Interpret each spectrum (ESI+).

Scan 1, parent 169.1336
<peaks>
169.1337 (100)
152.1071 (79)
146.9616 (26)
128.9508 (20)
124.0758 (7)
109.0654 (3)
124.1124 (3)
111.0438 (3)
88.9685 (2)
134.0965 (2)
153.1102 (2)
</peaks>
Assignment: The ion is C9H17N2O+. Confidence 0.98. It comes off at 1.2 min.
Peak assignments: 109.0654: C7H9O+ | 124.0758: C7H10NO+ | 152.1071: C9H14NO+ | 169.1337: C9H17N2O+ precursor

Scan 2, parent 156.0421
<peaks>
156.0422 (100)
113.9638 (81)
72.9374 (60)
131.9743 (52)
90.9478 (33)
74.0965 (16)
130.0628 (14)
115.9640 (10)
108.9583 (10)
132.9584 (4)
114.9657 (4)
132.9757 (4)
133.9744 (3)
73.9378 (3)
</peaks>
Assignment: Unassigned. It comes off at 1.8 min.

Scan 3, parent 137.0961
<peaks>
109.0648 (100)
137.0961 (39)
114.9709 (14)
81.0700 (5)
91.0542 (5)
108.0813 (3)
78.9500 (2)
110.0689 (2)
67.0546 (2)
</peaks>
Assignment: Likely formula C9H12O ([M+H]+, ion C9H13O+). Confidence 0.95. It comes off at 2.8 min.
Peak assignments: 81.0700: C6H9+ | 91.0542: C7H7+ | 109.0648: C7H9O+ | 137.0961: C9H13O+ precursor

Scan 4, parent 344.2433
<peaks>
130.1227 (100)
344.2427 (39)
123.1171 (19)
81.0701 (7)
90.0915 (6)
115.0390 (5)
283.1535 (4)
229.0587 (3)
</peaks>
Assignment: Likely formula C18H33NO5 ([M+H]+, ion C18H34NO5+). Confidence 0.92. It comes off at 3.0 min.
Peak assignments: 81.0701: C6H9+ | 90.0915: C4H12NO+ | 115.0390: C5H7O3+ | 123.1171: C9H15+ | 130.1227: C7H16NO+ | 344.2427: C18H34NO5+ precursor

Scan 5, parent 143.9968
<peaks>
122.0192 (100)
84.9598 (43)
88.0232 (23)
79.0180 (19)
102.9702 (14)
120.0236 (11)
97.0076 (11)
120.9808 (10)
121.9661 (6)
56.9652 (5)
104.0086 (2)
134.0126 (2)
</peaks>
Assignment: Unassigned. It comes off at 3.8 min.

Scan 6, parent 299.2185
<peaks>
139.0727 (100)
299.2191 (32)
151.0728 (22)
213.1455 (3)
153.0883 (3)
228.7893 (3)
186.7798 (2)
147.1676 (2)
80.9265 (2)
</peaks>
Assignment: Likely formula C13H26N6O2 ([M+H]+, ion C13H27N6O2+). Class: Triazines. Confidence 0.98. It comes off at 4.1 min.
Candidates for C13H26N6O2 [M+H]+, with the chance of each: 2-N,4-N-bis(butoxymethyl)-1,3,5-triazine-2,4,6-triamine, CCCCOCNc1nc(N)nc(NCOCCCC)n1: 0.42 | 2-N,2-N-bis(butoxymethyl)-1,3,5-triazine-2,4,6-triamine, CCCCOCN(COCCCC)c1nc(N)nc(N)n1: 0.22 | something else: 0.36

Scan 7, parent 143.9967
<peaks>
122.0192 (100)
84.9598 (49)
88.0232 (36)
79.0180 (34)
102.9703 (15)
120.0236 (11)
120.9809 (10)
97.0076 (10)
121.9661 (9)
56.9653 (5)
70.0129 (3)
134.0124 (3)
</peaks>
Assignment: No annotation. It comes off at 4.4 min.

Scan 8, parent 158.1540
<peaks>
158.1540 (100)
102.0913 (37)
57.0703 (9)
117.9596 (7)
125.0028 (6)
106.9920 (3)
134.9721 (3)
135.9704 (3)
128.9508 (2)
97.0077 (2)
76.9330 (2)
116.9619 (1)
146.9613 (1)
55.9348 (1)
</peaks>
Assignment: The ion is C9H20NO+. Possibly formed in the source. Confidence 0.97. It comes off at 4.6 min.
Peak assignments: 57.0703: C4H9+ | 102.0913: C5H12NO+ | 158.1540: C9H20NO+ precursor

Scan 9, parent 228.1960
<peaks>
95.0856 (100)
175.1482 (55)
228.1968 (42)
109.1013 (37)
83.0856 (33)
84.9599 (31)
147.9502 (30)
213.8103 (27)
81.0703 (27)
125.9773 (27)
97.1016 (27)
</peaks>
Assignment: The ion is C13H26NO2+. Confidence 1.00. It comes off at 4.7 min.
Peak assignments: 81.0703: C6H9+ | 83.0856: C6H11+ | 95.0856: C7H11+ | 97.1016: C7H13+ | 109.1013: C8H13+ | 175.1482: C13H19+ | 228.1968: C13H26NO2+ precursor

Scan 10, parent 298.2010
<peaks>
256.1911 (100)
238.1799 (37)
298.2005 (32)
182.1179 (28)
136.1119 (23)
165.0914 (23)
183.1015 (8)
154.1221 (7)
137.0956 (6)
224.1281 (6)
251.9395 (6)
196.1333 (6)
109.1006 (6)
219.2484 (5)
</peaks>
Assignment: Best ion formula, uncertain: C16H28NO4+. Confidence 0.81. It comes off at 4.8 min.
Peak assignments: 109.1006: C8H13+ | 136.1119: C9H14N+ | 137.0956: C9H13O+ | 154.1221: C9H16NO+ | 165.0914: C10H13O2+ | 182.1179: C10H16NO2+ | 183.1015: C10H15O3+ | 196.1333: C11H18NO2+ | 224.1281: C12H18NO3+ | 238.1799: C14H24NO2+ | 256.1911: C14H26NO3+ | 298.2005: C16H28NO4+ precursor

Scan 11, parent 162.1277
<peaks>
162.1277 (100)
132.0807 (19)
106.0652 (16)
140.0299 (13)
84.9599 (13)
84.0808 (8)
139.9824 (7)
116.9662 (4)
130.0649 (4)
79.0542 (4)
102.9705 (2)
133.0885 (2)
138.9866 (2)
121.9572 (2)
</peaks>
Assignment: The ion is C11H16N+. Confidence 0.97. It comes off at 4.9 min.
Peak assignments: 79.0542: C6H7+ | 84.0808: C5H10N+ | 106.0652: C7H8N+ | 132.0807: C9H10N+ | 162.1277: C11H16N+ precursor

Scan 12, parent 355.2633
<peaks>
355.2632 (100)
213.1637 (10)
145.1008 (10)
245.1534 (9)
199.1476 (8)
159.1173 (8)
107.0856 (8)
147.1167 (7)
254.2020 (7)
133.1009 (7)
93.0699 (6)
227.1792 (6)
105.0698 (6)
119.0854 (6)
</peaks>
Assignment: The ion is C24H35O2+. Class: Steroids and steroid derivatives. Confidence 1.00. It comes off at 4.9 min.
Peak assignments: 93.0699: C7H9+ | 105.0698: C8H9+ | 107.0856: C8H11+ | 119.0854: C9H11+ | 133.1009: C10H13+ | 145.1008: C11H13+ | 147.1167: C11H15+ | 159.1173: C12H15+ | 199.1476: C15H19+ | 213.1637: C16H21+ | 227.1792: C17H23+ | 245.1534: C16H21O2+ | 355.2632: C24H35O2+ precursor

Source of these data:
MS platform: Q Exactive
Method: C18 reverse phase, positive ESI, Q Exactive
Run type: standard
Dataset: ONR Primary Bile acids
